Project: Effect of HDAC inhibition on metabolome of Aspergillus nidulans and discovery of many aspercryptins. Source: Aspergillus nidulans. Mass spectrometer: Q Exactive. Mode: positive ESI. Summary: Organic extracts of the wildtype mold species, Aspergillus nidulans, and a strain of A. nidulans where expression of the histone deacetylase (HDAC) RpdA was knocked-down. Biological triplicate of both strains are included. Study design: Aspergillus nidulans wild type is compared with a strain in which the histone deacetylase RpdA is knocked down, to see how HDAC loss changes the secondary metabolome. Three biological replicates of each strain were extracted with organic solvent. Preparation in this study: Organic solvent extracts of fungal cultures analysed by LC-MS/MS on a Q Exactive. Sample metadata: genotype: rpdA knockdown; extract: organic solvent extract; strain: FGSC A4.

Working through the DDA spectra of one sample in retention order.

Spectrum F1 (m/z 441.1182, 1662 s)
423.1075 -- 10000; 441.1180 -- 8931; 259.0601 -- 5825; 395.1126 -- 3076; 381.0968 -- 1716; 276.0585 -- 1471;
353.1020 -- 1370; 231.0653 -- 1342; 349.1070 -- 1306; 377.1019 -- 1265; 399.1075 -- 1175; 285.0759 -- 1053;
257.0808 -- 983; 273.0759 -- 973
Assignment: Ion formula C23H21O9+; adduct and structure open. Estimated probability 1.00.
Peaks:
- 231.0653: C13H11O4+
- 257.0808: C15H13O4+
- 259.0601: C14H11O5+
- 273.0759: C15H13O5+
- 285.0759: C16H13O5+
- 349.1070: C21H17O5+ (C2H4O4 lost)
- 353.1020: C20H17O6+ (C3H4O3 lost)
- 377.1019: C22H17O6+ (CH2O2 + H2O lost)
- 381.0968: C21H17O7+ (C2H4O2 lost)
- 395.1126: C22H19O7+ (CH2O2 lost)
- 399.1075: C21H19O8+ (C2H2O lost)
- 423.1075: C23H19O8+ (H2O lost)
- 441.1180: C23H21O9+ (precursor)

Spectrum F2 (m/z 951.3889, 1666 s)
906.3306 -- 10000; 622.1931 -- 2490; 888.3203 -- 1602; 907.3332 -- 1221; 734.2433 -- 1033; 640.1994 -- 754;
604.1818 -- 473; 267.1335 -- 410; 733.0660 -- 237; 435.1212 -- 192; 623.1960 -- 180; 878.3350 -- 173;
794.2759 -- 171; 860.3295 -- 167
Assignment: Unknown.

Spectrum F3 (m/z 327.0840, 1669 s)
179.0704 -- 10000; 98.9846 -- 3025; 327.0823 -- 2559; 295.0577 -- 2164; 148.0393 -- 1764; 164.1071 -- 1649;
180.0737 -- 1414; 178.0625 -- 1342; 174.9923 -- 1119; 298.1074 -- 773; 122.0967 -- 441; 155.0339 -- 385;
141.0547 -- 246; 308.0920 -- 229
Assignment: Ion C16H16NaO6+, likely [M+Na]+ of C16H16O6; structure open. Another ion of the same compound would help confirm this. Estimated probability 0.92.
Peaks:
- 178.0625: C10H10O3+•
- 179.0704: C10H11O3+
- 295.0577: C15H12NaO5+ (CH4O lost)
- 327.0823: C16H16NaO6+ (precursor)
